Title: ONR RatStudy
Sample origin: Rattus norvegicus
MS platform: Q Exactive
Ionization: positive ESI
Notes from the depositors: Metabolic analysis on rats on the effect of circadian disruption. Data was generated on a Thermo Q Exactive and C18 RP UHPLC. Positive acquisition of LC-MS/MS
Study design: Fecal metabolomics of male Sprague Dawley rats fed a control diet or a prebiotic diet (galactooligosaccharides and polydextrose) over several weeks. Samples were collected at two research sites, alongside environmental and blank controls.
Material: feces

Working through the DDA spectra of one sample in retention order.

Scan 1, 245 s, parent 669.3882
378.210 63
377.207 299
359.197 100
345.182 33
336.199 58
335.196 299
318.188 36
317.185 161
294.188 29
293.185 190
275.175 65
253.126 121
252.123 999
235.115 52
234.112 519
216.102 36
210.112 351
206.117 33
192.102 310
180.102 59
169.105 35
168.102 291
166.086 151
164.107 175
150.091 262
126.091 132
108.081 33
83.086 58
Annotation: No annotation.

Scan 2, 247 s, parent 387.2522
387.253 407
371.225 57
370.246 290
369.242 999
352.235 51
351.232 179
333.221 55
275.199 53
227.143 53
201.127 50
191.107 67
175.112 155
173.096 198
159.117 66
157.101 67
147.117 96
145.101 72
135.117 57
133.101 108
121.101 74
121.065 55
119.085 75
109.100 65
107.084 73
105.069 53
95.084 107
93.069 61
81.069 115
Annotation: Level 3: related to the [M+H-2H2O]+ ion of Muricholic acid, CC(CCC(=O)O)C1CCC2C3C(O)C(O)C4CC(O)CCC4(C)C3CCC12C, with +O -H2 (+13.9793 Da). (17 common, 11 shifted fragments) Ion formula C24H35O4+. The link is tentative.
Peak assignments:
387.253 C24H35O4+ (precursor)
369.242 C24H33O3+ (H2O lost)
351.232 C24H31O2+ (2 H2O lost)
333.221 C24H29O+ (3 H2O lost)
227.143 C16H19O+ (C8H16O3 lost)
201.127 C14H17O+ (C10H18O3 lost)
191.107 C12H15O2+ (C12H20O2 lost)
175.112 C12H15O+
173.096 C12H13O+
159.117 C12H15+
157.101 C12H13+
147.117 C11H15+
145.101 C11H13+
135.117 C10H15+
121.065 C8H9O+
119.085 C9H11+

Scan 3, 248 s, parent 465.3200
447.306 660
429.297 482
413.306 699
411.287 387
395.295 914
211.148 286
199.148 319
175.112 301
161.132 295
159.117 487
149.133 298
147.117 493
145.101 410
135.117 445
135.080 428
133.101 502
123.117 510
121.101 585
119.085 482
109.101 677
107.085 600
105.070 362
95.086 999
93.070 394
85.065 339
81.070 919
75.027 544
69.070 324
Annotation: Tentative composition C27H45O6+.
Peak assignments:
211.148 C16H19+
199.148 C15H19+
175.112 C12H15O+
161.132 C12H17+
159.117 C12H15+
149.133 C11H17+
147.117 C11H15+
145.101 C11H13+
135.117 C10H15+
135.080 C9H11O+
123.117 C9H15+
119.085 C9H11+
109.101 C8H13+
107.085 C8H11+
105.070 C8H9+
95.086 C7H11+
93.070 C7H9+
85.065 C5H9O+
81.070 C6H9+
69.070 C5H9+

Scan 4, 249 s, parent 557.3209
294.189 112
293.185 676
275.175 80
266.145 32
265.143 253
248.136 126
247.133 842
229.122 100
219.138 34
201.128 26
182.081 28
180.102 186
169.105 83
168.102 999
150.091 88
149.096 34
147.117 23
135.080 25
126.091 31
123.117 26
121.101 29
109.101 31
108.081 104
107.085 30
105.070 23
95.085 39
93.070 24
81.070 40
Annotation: No annotation.

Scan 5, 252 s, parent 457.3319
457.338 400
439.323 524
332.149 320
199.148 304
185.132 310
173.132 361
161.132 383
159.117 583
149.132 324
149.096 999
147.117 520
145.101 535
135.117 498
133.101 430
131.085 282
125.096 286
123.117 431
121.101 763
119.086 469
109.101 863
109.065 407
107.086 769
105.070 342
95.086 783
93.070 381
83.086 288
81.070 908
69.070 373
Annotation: Tentative composition C29H45O4+. Another ion of the same compound would help confirm this.
Peak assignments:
199.148 C15H19+
185.132 C14H17+
173.132 C13H17+
161.132 C12H17+
159.117 C12H15+
149.132 C11H17+
149.096 C10H13O+
147.117 C11H15+
145.101 C11H13+
135.117 C10H15+
131.085 C10H11+
125.096 C8H13O+
123.117 C9H15+
119.086 C9H11+
109.101 C8H13+
109.065 C7H9O+
107.086 C8H11+
105.070 C8H9+
95.086 C7H11+
93.070 C7H9+
83.086 C6H11+
81.070 C6H9+
69.070 C5H9+

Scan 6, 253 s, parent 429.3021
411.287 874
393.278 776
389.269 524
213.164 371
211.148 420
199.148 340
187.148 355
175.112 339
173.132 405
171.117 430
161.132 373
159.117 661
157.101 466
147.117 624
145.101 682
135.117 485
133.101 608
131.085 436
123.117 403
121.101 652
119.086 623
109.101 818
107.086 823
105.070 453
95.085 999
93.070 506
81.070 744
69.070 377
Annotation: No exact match. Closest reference: 9-acetyl-17-hydroxy-10,14-dimethyl-20-oxahexacyclo[11.9.0.0<2,10>.0<4,9>.0<14, 19>.0<19,21>]docosane, CC(=O)C12CCCCC1CC1C3CC4OC45CC(O)CCC5(C)C3CCC12C ([M+H]+ 387.2894), shifted by +42.0106 (+C2H2O). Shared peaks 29, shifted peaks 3. So [M+H]+ of C27H40O4. Treat the relationship as a lead only.
Peak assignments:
411.287 C27H39O3+ (H2O lost)
393.278 C27H37O2+ (2 H2O lost)
213.164 C16H21+
211.148 C16H19+
199.148 C15H19+
187.148 C14H19+
175.112 C12H15O+
173.132 C13H17+
171.117 C13H15+
161.132 C12H17+
159.117 C12H15+
157.101 C12H13+
147.117 C11H15+
145.101 C11H13+
135.117 C10H15+
131.085 C10H11+
119.086 C9H11+
109.101 C8H13+
107.086 C8H11+
105.070 C8H9+
95.085 C7H11+
93.070 C7H9+
81.070 C6H9+

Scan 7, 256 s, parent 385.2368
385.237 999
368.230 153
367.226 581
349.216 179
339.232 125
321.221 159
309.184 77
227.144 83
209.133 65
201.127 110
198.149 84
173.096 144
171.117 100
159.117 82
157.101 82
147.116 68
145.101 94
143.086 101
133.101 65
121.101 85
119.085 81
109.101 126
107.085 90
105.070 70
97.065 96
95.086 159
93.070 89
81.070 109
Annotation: Composition C24H33O4+; not identified further. Class: Steroids and steroid derivatives.
Peak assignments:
385.237 C24H33O4+ (precursor)
367.226 C24H31O3+ (H2O lost)
349.216 C24H29O2+ (2 H2O lost)
339.232 C23H31O2+ (CH2O2 lost)
321.221 C23H29O+ (CH2O2 + H2O lost)
309.184 C21H25O2+ (C3H8O2 lost)
227.144 C16H19O+ (C8H14O3 lost)
209.133 C16H17+ (C8H16O4 lost)
201.127 C14H17O+ (C10H16O3 lost)
173.096 C12H13O+
171.117 C13H15+
159.117 C12H15+
157.101 C12H13+
147.116 C11H15+
145.101 C11H13+
143.086 C11H11+
119.085 C9H11+
109.101 C8H13+
107.085 C8H11+
105.070 C8H9+
97.065 C6H9O+
95.086 C7H11+
93.070 C7H9+
81.070 C6H9+

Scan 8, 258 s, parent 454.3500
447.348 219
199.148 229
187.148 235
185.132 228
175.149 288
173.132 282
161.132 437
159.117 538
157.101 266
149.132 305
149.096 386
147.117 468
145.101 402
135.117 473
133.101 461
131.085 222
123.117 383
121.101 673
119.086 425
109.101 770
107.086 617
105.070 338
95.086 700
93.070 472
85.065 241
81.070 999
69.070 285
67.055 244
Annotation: Likely formula C26H44O5 ([M+NH4]+, ion C26H48NO5+).
Peak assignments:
199.148 C15H19+
187.148 C14H19+
185.132 C14H17+
175.149 C13H19+
173.132 C13H17+
161.132 C12H17+
159.117 C12H15+
157.101 C12H13+
149.132 C11H17+
149.096 C10H13O+
147.117 C11H15+
145.101 C11H13+
135.117 C10H15+
131.085 C10H11+
123.117 C9H15+
119.086 C9H11+
109.101 C8H13+
107.086 C8H11+
105.070 C8H9+
95.086 C7H11+
93.070 C7H9+
85.065 C5H9O+
81.070 C6H9+
69.070 C5H9+
67.055 C5H7+

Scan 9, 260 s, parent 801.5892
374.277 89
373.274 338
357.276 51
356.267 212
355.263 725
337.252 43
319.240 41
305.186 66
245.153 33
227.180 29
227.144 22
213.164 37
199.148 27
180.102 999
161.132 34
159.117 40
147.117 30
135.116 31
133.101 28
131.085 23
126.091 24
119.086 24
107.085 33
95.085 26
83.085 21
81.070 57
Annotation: Not annotated.

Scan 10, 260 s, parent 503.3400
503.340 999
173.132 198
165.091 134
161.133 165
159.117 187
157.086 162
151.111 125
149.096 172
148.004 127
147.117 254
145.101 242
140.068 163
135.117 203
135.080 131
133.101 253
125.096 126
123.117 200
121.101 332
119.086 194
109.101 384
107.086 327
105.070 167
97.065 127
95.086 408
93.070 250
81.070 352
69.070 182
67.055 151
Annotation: Composition C30H47O6+; not identified further.
Peak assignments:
503.340 C30H47O6+ (precursor)
173.132 C13H17+
165.091 C10H13O2+
161.133 C12H17+
159.117 C12H15+
157.086 C8H13O3+
151.111 C10H15O+
149.096 C10H13O+
147.117 C11H15+
145.101 C11H13+
135.117 C10H15+
135.080 C9H11O+
125.096 C8H13O+
123.117 C9H15+
119.086 C9H11+
109.101 C8H13+
107.086 C8H11+
105.070 C8H9+
97.065 C6H9O+
95.086 C7H11+
93.070 C7H9+
81.070 C6H9+
69.070 C5H9+
67.055 C5H7+

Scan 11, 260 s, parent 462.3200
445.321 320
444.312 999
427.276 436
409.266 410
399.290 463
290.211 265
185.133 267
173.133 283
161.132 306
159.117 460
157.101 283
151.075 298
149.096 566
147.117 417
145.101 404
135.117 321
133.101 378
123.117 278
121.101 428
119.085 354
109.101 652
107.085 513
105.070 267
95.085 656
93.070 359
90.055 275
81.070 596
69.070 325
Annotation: Composition C27H44NO5+; not identified further.
Peak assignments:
445.321 C27H43NO4+•
444.312 C27H42NO4+ (H2O lost)
399.290 C26H39O3+ (CH5NO2 lost)
290.211 C18H28NO2+ (C9H16O3 lost)
185.133 C14H17+
173.133 C13H17+
161.132 C12H17+
159.117 C12H15+
157.101 C12H13+
151.075 C9H11O2+
149.096 C10H13O+
147.117 C11H15+
145.101 C11H13+
135.117 C10H15+
123.117 C9H15+
119.085 C9H11+
109.101 C8H13+
107.085 C8H11+
105.070 C8H9+
95.085 C7H11+
93.070 C7H9+
90.055 C3H8NO2+
81.070 C6H9+
69.070 C5H9+

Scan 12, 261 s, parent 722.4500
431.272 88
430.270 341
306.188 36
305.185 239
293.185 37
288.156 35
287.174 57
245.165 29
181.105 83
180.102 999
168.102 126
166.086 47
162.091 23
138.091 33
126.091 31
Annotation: Not annotated.
